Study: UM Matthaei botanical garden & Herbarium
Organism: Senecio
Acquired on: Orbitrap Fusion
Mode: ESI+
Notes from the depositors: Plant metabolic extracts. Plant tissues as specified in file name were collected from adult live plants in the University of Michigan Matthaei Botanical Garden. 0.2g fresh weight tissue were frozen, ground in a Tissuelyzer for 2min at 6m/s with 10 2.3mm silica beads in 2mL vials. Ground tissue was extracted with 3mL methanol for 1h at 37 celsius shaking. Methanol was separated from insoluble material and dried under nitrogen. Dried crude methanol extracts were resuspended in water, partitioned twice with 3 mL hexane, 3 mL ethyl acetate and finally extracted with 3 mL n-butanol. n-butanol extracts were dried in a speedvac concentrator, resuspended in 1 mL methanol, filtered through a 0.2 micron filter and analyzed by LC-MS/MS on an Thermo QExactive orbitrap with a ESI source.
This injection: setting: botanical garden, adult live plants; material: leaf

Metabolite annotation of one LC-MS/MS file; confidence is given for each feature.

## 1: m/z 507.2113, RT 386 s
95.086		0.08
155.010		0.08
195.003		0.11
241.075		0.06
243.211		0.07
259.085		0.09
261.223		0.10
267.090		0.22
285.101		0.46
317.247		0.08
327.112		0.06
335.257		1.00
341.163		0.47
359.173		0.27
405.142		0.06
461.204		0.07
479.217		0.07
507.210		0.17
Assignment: Not annotated.

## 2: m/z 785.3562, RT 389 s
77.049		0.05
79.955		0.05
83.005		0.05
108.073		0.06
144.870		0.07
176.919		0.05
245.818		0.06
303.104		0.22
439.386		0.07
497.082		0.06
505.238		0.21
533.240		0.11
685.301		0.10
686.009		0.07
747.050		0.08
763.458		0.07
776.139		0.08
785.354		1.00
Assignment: Unassigned.

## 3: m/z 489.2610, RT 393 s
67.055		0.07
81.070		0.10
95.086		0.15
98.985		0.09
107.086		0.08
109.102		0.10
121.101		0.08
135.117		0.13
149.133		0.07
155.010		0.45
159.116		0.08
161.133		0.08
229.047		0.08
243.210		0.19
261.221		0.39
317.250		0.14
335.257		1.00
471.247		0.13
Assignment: Ion formula probably C24H42O8P+.
Peak formulas, by exact mass: m/z 67.055 C5H7+ | m/z 81.070 C6H9+ | m/z 95.086 C7H11+ | m/z 98.985 H4O4P+ | m/z 107.086 C8H11+ | m/z 109.102 C8H13+ | m/z 121.101 C9H13+ | m/z 135.117 C10H15+ | m/z 149.133 C11H17+ | m/z 155.010 C3H8O5P+ | m/z 159.116 C12H15+ | m/z 161.133 C12H17+ | m/z 229.047 C6H14O7P+ | m/z 243.210 C18H27+ | m/z 261.221 C18H29O+ | m/z 335.257 C21H35O3+

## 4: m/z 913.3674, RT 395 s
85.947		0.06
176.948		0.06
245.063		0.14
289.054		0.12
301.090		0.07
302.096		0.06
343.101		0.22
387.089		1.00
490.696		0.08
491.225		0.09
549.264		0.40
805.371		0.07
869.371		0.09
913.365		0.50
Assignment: No annotation.

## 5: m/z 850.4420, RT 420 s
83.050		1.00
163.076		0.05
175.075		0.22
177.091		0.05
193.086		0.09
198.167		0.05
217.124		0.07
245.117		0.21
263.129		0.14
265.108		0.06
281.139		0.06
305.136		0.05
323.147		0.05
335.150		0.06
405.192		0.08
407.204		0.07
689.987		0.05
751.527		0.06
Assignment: No confident match or formula.

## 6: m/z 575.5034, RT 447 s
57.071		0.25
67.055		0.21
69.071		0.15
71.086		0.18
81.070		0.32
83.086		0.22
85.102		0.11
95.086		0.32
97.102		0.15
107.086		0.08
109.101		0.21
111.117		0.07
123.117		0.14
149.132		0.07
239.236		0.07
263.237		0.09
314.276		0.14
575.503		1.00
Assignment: Likely formula C37H68O5 ([M+H-H2O]+, ion C37H67O4+).
Peak formulas, by exact mass: m/z 57.071 C4H9+ | m/z 67.055 C5H7+ | m/z 69.071 C5H9+ | m/z 71.086 C5H11+ | m/z 81.070 C6H9+ | m/z 83.086 C6H11+ | m/z 85.102 C6H13+ | m/z 95.086 C7H11+ | m/z 97.102 C7H13+ | m/z 107.086 C8H11+ | m/z 109.101 C8H13+ | m/z 111.117 C8H15+ | m/z 123.117 C9H15+ | m/z 149.132 C11H17+ | m/z 239.236 C16H31O+ | m/z 263.237 C18H31O+ | m/z 575.503 precursor

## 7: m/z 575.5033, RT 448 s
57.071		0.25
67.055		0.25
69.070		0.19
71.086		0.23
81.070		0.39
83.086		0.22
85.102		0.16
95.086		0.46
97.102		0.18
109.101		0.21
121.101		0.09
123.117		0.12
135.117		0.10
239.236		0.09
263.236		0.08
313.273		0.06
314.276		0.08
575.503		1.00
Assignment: Likely formula C37H68O5 ([M+H-H2O]+, ion C37H67O4+).
Peak formulas, by exact mass: m/z 57.071 C4H9+ | m/z 67.055 C5H7+ | m/z 69.070 C5H9+ | m/z 71.086 C5H11+ | m/z 81.070 C6H9+ | m/z 83.086 C6H11+ | m/z 85.102 C6H13+ | m/z 95.086 C7H11+ | m/z 97.102 C7H13+ | m/z 109.101 C8H13+ | m/z 121.101 C9H13+ | m/z 123.117 C9H15+ | m/z 135.117 C10H15+ | m/z 263.236 C18H31O+ | m/z 313.273 C19H37O3+ | m/z 575.503 precursor

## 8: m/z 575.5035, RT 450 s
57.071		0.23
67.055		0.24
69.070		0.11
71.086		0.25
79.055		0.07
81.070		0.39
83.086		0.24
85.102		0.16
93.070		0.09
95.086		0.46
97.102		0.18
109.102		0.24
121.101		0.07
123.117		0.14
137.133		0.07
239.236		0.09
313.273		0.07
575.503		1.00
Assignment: Likely formula C37H68O5 ([M+H-H2O]+, ion C37H67O4+).
Peak formulas, by exact mass: m/z 57.071 C4H9+ | m/z 67.055 C5H7+ | m/z 69.070 C5H9+ | m/z 71.086 C5H11+ | m/z 79.055 C6H7+ | m/z 81.070 C6H9+ | m/z 83.086 C6H11+ | m/z 85.102 C6H13+ | m/z 93.070 C7H9+ | m/z 95.086 C7H11+ | m/z 97.102 C7H13+ | m/z 109.102 C8H13+ | m/z 121.101 C9H13+ | m/z 123.117 C9H15+ | m/z 137.133 C10H17+ | m/z 239.236 C16H31O+ | m/z 313.273 C19H37O3+ | m/z 575.503 precursor

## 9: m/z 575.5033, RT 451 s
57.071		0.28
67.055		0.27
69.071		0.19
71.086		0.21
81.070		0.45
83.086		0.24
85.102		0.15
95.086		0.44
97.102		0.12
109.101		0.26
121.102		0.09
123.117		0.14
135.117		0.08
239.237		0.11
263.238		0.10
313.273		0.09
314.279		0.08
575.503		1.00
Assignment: Likely formula C37H68O5 ([M+H-H2O]+, ion C37H67O4+).
Peak formulas, by exact mass: m/z 57.071 C4H9+ | m/z 67.055 C5H7+ | m/z 69.071 C5H9+ | m/z 71.086 C5H11+ | m/z 81.070 C6H9+ | m/z 83.086 C6H11+ | m/z 85.102 C6H13+ | m/z 95.086 C7H11+ | m/z 97.102 C7H13+ | m/z 109.101 C8H13+ | m/z 121.102 C9H13+ | m/z 123.117 C9H15+ | m/z 135.117 C10H15+ | m/z 239.237 C16H31O+ | m/z 263.238 C18H31O+ | m/z 313.273 C19H37O3+ | m/z 575.503 precursor

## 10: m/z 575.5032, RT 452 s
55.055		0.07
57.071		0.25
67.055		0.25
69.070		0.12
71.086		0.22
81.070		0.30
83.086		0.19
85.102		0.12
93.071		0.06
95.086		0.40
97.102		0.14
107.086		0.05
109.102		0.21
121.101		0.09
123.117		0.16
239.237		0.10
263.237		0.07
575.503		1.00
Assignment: Likely formula C37H68O5 ([M+H-H2O]+, ion C37H67O4+).
Peak formulas, by exact mass: m/z 55.055 C4H7+ | m/z 57.071 C4H9+ | m/z 67.055 C5H7+ | m/z 69.070 C5H9+ | m/z 71.086 C5H11+ | m/z 81.070 C6H9+ | m/z 83.086 C6H11+ | m/z 85.102 C6H13+ | m/z 93.071 C7H9+ | m/z 95.086 C7H11+ | m/z 97.102 C7H13+ | m/z 107.086 C8H11+ | m/z 109.102 C8H13+ | m/z 121.101 C9H13+ | m/z 123.117 C9H15+ | m/z 239.237 C16H31O+ | m/z 263.237 C18H31O+ | m/z 575.503 precursor

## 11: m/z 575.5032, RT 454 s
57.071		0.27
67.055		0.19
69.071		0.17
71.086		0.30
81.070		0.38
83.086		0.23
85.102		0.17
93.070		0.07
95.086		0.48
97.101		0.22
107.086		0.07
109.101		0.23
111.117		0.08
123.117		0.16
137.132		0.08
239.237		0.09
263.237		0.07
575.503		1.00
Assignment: Likely formula C37H68O5 ([M+H-H2O]+, ion C37H67O4+). Class: Glycerolipids.
Peak formulas, by exact mass: m/z 57.071 C4H9+ | m/z 67.055 C5H7+ | m/z 69.071 C5H9+ | m/z 71.086 C5H11+ | m/z 81.070 C6H9+ | m/z 83.086 C6H11+ | m/z 85.102 C6H13+ | m/z 93.070 C7H9+ | m/z 95.086 C7H11+ | m/z 97.101 C7H13+ | m/z 107.086 C8H11+ | m/z 109.101 C8H13+ | m/z 111.117 C8H15+ | m/z 123.117 C9H15+ | m/z 137.132 C10H17+ | m/z 239.237 C16H31O+ | m/z 263.237 C18H31O+ | m/z 575.503 precursor

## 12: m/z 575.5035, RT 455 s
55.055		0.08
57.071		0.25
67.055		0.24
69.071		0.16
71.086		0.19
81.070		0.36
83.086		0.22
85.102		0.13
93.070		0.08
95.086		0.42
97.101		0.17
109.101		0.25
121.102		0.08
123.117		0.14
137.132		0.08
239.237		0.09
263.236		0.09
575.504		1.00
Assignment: Likely formula C37H68O5 ([M+H-H2O]+, ion C37H67O4+).
Peak formulas, by exact mass: m/z 55.055 C4H7+ | m/z 57.071 C4H9+ | m/z 67.055 C5H7+ | m/z 69.071 C5H9+ | m/z 71.086 C5H11+ | m/z 81.070 C6H9+ | m/z 83.086 C6H11+ | m/z 85.102 C6H13+ | m/z 93.070 C7H9+ | m/z 95.086 C7H11+ | m/z 97.101 C7H13+ | m/z 109.101 C8H13+ | m/z 121.102 C9H13+ | m/z 123.117 C9H15+ | m/z 137.132 C10H17+ | m/z 239.237 C16H31O+ | m/z 263.236 C18H31O+ | m/z 575.504 precursor
